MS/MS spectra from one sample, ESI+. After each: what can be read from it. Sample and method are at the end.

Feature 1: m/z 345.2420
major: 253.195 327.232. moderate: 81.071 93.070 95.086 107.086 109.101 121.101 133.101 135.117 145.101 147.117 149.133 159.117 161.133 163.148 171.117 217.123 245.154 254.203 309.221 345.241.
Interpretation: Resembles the [M+H-H2O]+ spectrum of ChenoDeoxyCholic acid (CC(CCC(=O)O)C1CCC2C3C(O)CC4CC(O)CCC4(C)C3CCC12C, m/z 375.2894); the precursor differs by -C2H6. (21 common, 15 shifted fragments) Ion formula C22H33O3+. The formula is firmer than the structure. tR 4.8 min.
Peak assignments: m/z 81.071 C6H9+; m/z 93.070 C7H9+; m/z 95.086 C7H11+; m/z 107.086 C8H11+; m/z 109.101 C8H13+; m/z 149.133 C11H17+; m/z 159.117 C12H15+; m/z 161.133 C12H17+; m/z 163.148 C12H19+; m/z 171.117 C13H15+; m/z 217.123 C14H17O2+; m/z 245.154 C16H21O2+; m/z 309.221 C22H29O+; m/z 327.232 C22H31O2+; m/z 345.241 C22H33O3+ (precursor)

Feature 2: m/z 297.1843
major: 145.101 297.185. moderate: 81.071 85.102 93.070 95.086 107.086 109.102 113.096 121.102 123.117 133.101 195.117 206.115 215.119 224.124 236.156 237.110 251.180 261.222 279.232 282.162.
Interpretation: Ion formula C20H25O2+; adduct and structure open. tR 4.9 min.
Peak assignments: m/z 81.071 C6H9+; m/z 85.102 C6H13+; m/z 93.070 C7H9+; m/z 95.086 C7H11+; m/z 107.086 C8H11+; m/z 109.102 C8H13+; m/z 113.096 C7H13O+; m/z 123.117 C9H15+; m/z 195.117 C15H15+; m/z 236.156 C18H20+•; m/z 251.180 C19H23+; m/z 282.162 C19H22O2+•; m/z 297.185 C20H25O2+ (precursor)

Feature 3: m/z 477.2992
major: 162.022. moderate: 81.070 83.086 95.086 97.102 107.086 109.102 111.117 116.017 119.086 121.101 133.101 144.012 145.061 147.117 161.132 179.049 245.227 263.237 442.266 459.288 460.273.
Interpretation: Likely formula C23H44N2O6S ([M+H]+, ion C23H45N2O6S+). tR 4.8 min.
Peak assignments: m/z 81.070 C6H9+; m/z 83.086 C6H11+; m/z 95.086 C7H11+; m/z 97.102 C7H13+; m/z 107.086 C8H11+; m/z 109.102 C8H13+; m/z 111.117 C8H15+; m/z 116.017 C4H6NOS+; m/z 119.086 C9H11+; m/z 144.012 C5H6NO2S+; m/z 145.061 C5H9N2O3+; m/z 161.132 C12H17+; m/z 162.022 C5H8NO3S+; m/z 179.049 C5H11N2O3S+; m/z 245.227 C18H29+; m/z 263.237 C18H31O+; m/z 460.273 C23H42NO6S+
Ranked candidates for C23H44N2O6S [M+H]+: CCCCCCCCC(O)C(CCCCCCCC(=O)O)SCC(N)C(=O)NCC(=O)O (in silico), p=0.14; other, p=0.86

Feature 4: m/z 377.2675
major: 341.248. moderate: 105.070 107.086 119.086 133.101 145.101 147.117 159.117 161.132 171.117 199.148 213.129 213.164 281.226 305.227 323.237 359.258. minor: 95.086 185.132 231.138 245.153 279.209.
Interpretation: Level 2: C23H38O5 | [M+H-H2O]+ | CC(CC(=O)O)C1CCC2C3C(O)CC4CC(O)CCC4(C)C3CC(O)C12C. tR 4.8 min.
Peak assignments: m/z 105.070 C8H9+; m/z 107.086 C8H11+; m/z 119.086 C9H11+; m/z 159.117 C12H15+; m/z 161.132 C12H17+; m/z 171.117 C13H15+; m/z 185.132 C14H17+; m/z 199.148 C15H19+; m/z 213.164 C16H21+; m/z 231.138 C15H19O2+; m/z 245.153 C16H21O2+; m/z 305.227 C23H29+; m/z 323.237 C23H31O+; m/z 341.248 C23H33O2+; m/z 359.258 C23H35O3+

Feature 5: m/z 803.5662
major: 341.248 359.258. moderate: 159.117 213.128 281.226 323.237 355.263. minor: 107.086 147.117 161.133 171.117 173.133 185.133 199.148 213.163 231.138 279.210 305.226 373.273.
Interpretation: Unknown. tR 4.9 min.

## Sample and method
Source: Mus musculus
Instrument: Q Exactive
Sample: material: feces; time: day 68; treatment: iron-supplemented diet (0.6% Fe); extract: methanol-water (4:1); method: C18 reverse phase, ESI positive, Q Exactive, microflow; health: healthy
Dataset: 09182020 Mouse diet study microflow
Tags: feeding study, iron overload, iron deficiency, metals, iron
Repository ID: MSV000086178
